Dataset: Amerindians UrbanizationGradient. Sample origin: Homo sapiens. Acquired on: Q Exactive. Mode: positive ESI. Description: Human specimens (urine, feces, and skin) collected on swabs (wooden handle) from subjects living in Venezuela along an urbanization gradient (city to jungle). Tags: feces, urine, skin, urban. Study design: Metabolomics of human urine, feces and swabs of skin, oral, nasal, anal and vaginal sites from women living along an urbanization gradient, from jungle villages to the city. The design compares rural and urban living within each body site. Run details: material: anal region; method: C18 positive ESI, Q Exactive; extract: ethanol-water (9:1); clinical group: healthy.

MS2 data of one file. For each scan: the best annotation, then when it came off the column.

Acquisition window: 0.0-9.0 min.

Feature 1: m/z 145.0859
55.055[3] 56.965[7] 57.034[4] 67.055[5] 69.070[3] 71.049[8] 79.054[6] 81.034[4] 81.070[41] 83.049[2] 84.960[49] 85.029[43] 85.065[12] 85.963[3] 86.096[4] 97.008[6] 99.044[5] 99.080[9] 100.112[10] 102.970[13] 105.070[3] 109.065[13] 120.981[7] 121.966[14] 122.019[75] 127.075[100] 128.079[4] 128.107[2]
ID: Likely formula C7H12O3 ([M+H]+, ion C7H13O3+). Confidence 0.92. Eluted at 0.6 min.

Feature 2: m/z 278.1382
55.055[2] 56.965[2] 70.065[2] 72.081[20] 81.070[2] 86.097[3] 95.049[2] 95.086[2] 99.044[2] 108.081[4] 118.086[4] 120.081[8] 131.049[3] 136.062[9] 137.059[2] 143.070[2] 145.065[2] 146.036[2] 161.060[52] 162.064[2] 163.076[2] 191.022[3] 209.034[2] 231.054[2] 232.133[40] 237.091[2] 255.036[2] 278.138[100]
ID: Likely formula C15H19NO4 ([M+H]+, ion C15H20NO4+). Likely class: Carboxylic acids and derivatives. Confidence 0.96. Eluted at 2.3 min.

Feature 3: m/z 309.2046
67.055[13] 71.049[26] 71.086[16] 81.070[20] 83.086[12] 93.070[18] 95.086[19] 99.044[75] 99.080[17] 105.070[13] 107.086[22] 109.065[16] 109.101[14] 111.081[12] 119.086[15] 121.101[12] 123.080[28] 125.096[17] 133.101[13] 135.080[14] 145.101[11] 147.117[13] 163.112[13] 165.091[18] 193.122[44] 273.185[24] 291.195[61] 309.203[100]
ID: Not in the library, but it fragments like FA 18:4;O offset by +15.9949 = +O. 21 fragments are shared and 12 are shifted. That gives C18H28O4 ([M+H]+). Treat the relationship as a lead only. Eluted at 4.2 min.

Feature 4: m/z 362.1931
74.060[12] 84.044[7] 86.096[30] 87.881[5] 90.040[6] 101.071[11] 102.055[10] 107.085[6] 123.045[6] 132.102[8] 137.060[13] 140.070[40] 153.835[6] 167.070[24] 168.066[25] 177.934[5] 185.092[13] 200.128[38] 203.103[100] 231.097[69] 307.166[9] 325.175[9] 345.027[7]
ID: Likely formula C15H27N3O7 ([M+H]+, ion C15H28N3O7+). Confidence 0.95. Eluted at 1.2 min.
Structure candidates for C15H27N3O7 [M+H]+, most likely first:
- Thr-Glu-Leu, CC(C)CC(NC(=O)C(CCC(=O)O)NC(=O)C(N)C(C)O)C(=O)O 7%
- Thr-Glu-Ile, CCC(C)C(NC(=O)C(CCC(=O)O)NC(=O)C(N)C(C)O)C(=O)O 4%
- something else 89%

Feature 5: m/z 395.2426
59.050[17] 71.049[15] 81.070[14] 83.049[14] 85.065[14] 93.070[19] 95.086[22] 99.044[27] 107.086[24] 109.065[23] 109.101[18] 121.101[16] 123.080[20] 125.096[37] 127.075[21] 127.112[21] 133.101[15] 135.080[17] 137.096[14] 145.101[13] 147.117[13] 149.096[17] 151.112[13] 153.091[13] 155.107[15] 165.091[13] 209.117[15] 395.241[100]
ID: Tentative composition C22H35O6+. Confidence 0.67. Eluted at 3.4 min.

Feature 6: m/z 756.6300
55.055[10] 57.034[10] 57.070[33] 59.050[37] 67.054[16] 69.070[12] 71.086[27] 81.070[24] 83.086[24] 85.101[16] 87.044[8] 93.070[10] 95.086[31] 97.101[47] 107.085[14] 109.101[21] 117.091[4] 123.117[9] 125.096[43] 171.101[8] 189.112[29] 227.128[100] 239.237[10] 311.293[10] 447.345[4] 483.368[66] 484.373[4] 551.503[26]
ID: Likely formula C44H82O8 ([M+NH4]+, ion C44H86NO8+). Confidence 0.98. Eluted at 7.2 min.
Structure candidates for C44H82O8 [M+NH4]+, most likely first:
- CCCCCCCCCCCCCCCC(=O)OCC(COC(=O)CCCCCCCCCCCCCCC)OC(=O)CC(C)CCC(C)C(=O)O 5%
- something else 95%

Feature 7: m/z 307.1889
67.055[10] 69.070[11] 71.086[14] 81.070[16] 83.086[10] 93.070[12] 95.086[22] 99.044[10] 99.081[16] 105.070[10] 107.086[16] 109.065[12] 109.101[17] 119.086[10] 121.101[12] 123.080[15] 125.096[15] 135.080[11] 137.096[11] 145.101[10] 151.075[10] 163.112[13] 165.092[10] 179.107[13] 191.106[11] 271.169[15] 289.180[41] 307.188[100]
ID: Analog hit: FA 18:3;O2 | [M+H-H2O]+ | delta +13.9793 | +O -H2. 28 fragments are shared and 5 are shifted. That gives C18H27O4+. The link is tentative. Eluted at 4.7 min.

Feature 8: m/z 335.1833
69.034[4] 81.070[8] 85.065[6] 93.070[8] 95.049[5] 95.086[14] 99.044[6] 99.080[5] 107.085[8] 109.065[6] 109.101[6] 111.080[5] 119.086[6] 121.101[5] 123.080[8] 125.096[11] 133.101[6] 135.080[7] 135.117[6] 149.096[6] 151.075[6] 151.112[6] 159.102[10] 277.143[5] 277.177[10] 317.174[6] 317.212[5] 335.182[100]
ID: Composition C17H28NaO5+; not identified further. Another ion of the same compound would help confirm this. Confidence 0.92. Eluted at 3.5 min.

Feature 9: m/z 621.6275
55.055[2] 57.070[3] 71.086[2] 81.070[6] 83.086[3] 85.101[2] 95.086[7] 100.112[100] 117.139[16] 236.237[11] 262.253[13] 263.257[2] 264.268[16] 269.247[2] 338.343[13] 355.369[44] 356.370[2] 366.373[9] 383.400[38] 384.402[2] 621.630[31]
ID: Likely formula C40H80N2O2 ([M+H]+, ion C40H81N2O2+). Likely class: Fatty Acyls. Confidence 0.94. Eluted at 7.2 min.
Structure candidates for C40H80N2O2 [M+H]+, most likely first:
- CCCCCCCCCCCCCCCCCC(=O)NCCCCCCNC(=O)CCCCCCCCCCCCCCC (in silico) 19%
- N-[(5R)-5-(hexadecanoylamino)hexyl]octadecanamide, CCCCCCCCCCCCCCCCCC(=O)NCCCCC(C)NC(=O)CCCCCCCCCCCCCCC 7%
- N-[(2R)-6-(hexadecanoylamino)hexan-2-yl]octadecanamide, CCCCCCCCCCCCCCCCCC(=O)NC(C)CCCCNC(=O)CCCCCCCCCCCCCCC 4%
- something else 70%

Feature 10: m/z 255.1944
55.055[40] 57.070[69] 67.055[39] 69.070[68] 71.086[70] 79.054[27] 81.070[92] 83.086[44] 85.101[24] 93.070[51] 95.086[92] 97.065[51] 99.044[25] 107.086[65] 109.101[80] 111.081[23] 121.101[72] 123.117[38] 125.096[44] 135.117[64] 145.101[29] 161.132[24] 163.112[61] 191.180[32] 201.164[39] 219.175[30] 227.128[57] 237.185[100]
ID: Composition C15H27O3+; not identified further. Confidence 1.00. Eluted at 4.6 min.

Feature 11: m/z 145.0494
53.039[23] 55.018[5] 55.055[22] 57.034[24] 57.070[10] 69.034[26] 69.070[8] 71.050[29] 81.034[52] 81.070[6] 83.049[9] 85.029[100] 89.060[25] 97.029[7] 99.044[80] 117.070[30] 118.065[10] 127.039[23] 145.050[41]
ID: Composition C6H9O4+; not identified further. Confidence 1.00. Eluted at 0.1 min.

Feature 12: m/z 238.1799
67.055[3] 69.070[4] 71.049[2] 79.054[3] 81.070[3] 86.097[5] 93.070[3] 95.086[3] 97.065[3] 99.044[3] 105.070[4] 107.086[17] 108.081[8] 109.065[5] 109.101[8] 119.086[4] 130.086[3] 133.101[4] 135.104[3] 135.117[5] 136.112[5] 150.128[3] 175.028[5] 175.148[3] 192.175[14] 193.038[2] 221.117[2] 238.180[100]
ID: Likely formula C14H23NO2 ([M+H]+, ion C14H24NO2+). Likely class: Carboxylic acids and derivatives. Confidence 0.95. Eluted at 2.8 min.

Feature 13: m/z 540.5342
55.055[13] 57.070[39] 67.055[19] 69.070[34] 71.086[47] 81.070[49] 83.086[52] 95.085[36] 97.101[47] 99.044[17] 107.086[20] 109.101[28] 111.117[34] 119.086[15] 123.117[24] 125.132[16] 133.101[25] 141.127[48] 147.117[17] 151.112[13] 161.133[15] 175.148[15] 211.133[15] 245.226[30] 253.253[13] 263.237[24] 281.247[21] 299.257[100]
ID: Likely formula C34H66O3 ([M+NH4]+, ion C34H70NO3+). Confidence 0.97. Eluted at 6.7 min.

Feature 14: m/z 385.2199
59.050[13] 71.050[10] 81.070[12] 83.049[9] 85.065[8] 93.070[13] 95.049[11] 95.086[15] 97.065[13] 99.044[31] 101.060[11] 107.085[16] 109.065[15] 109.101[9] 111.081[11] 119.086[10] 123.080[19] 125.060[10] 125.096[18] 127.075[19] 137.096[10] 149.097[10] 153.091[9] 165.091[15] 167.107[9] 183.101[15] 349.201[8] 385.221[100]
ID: Composition C20H33O7+; not identified further. Another ion of the same compound would help confirm this. Confidence 0.91. Eluted at 3.3 min.
